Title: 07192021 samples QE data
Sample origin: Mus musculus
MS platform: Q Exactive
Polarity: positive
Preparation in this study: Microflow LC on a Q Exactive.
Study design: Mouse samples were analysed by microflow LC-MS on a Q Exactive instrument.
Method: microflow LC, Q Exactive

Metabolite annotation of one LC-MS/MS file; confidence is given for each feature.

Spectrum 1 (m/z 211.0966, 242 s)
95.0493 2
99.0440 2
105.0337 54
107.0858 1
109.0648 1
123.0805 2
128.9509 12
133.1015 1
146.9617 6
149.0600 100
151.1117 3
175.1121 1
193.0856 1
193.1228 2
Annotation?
Assigned ions: 149.0600 C9H9O2+, 105.0337 C7H5O+. Composition C11H15O4+; not identified further. Likely class: Benzene and substituted derivatives. Estimated probability 1.00.

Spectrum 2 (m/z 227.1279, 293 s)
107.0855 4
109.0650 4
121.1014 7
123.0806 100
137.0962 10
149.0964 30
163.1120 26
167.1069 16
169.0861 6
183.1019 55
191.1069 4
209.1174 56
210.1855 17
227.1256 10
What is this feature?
Composition C12H19O4+; not identified further. Estimated probability 0.98.

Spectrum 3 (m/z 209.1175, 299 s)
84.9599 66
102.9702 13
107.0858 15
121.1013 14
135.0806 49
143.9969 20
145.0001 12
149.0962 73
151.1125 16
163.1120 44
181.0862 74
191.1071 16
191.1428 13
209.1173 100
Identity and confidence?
Peaks explained: 181.0862 C10H13O3+, 163.1120 C11H15O+, 149.0962 C10H13O+, 135.0806 C9H11O+. Composition C12H17O3+; not identified further. Estimated probability 0.99.

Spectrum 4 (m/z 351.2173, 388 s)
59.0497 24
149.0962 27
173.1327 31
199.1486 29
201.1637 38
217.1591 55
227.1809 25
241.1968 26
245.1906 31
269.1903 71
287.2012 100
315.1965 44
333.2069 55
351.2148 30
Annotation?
Composition C20H31O5+; not identified further. Estimated probability 1.00.

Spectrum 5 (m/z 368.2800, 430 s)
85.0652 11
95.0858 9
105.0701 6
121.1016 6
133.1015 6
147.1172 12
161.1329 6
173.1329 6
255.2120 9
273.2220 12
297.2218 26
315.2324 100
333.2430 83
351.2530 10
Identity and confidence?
Fragments: 333.2430 C21H33O3+, 315.2324 C21H31O2+, 297.2218 C21H29O+, 273.2220 C19H29O+. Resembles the [M+NH4]+ spectrum of Oxandrolone (CC12COC(=O)CC1CCC1C2CCC2(C)C1CCC2(C)O, m/z 324.2533); the precursor differs by +C2H4O. So [M+NH4]+ of C21H34O4. Treat the relationship as a lead only.

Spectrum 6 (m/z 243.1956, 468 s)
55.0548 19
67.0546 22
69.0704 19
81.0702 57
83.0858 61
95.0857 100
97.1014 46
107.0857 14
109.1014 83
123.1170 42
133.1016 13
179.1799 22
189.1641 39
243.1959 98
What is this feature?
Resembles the [M+H]+ spectrum of FA 18:2;O (m/z 297.2424); the precursor differs by -C4H6. Formula C14H26O3, [M+H]+. The link is tentative.

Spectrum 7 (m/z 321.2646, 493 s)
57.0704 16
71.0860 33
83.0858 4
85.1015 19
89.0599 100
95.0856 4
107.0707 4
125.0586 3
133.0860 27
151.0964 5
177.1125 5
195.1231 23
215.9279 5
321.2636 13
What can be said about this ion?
C17H37O5+; most likely C17H36O5 as [M+H]+. No structure assigned. Likely class: Organooxygen compounds. Estimated probability 0.97.
Structure candidates for C17H36O5 [M+H]+, most likely first: 2-[2-[2-(2-nonoxyethoxy)ethoxy]ethoxy]ethanol, CCCCCCCCCOCCOCCOCCOCCO 30%; 2-[2-[2-[2-(7-methyloctoxy)ethoxy]ethoxy]ethoxy]ethanol, CC(C)CCCCCCOCCOCCOCCOCCO 4%; not listed 66%

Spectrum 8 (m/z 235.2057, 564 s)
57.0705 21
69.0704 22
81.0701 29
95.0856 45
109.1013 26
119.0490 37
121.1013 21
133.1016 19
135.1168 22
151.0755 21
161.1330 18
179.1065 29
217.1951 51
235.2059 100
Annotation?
Assigned ions: 217.1951 C16H25+, 95.0856 C7H11+, 81.0701 C6H9+. Composition C16H27O+; not identified further. Estimated probability 0.99.

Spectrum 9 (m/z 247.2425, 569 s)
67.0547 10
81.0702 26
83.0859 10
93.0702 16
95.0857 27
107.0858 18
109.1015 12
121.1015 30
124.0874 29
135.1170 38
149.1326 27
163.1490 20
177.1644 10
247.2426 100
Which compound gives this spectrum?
Composition C18H31+; not identified further. Estimated probability 1.00.

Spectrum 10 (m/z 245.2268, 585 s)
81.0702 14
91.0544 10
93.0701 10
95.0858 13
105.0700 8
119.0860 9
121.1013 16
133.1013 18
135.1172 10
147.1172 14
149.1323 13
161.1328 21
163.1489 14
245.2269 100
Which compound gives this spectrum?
Composition C18H29+; not identified further. Possibly formed in the source. Estimated probability 1.00.

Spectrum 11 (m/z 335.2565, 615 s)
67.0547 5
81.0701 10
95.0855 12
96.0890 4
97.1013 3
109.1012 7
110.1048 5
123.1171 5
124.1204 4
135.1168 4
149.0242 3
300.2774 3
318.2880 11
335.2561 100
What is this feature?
Composition C19H36NaO3+; not identified further. Another ion of the same compound would help confirm this. Estimated probability 0.97.

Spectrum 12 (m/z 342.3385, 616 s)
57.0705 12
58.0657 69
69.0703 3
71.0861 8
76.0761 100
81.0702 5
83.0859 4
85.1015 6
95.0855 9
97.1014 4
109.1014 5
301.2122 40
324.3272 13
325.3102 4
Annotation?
C21H44NO2+; most likely C21H43NO2 as [M+H]+. No structure assigned. Likely class: Fatty Acyls. Estimated probability 0.96.
Structure candidates for C21H43NO2 [M+H]+, most likely first: N-(2-hydroxypropyl)octadecanamide, CCCCCCCCCCCCCCCCCC(=O)NCC(C)O 48%; not listed 52%

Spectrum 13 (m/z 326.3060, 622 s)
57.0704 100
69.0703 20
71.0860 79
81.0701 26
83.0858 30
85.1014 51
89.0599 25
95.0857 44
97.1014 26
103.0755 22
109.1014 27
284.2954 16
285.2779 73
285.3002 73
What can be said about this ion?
Peaks explained: 71.0860 C5H11+, 57.0704 C4H9+. Composition C20H40NO2+; not identified further. Estimated probability 0.99.

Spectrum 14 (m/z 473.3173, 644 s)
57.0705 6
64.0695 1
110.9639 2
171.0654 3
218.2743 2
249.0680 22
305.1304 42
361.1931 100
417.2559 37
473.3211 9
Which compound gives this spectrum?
C29H46O3P+; most likely C29H45O3P as [M+H]+. No structure assigned. Estimated probability 0.92.
Structure candidates for C29H45O3P [M+H]+, most likely first: CC(C)(C)c1ccc(OP(C)(=O)Oc2ccc(C(C)(C)C)cc2C(C)(C)C)c(C(C)(C)C)c1 25%; bis(2,4-ditert-butylphenyl) methyl phosphite, COP(Oc1ccc(C(C)(C)C)cc1C(C)(C)C)Oc1ccc(C(C)(C)C)cc1C(C)(C)C 14%; Cc1cc(C(C)(C)C)c(OP(O)Oc2ccc(C(C)(C)C)cc2C(C)(C)C)c(C(C)(C)C)c1 11%; not listed 50%
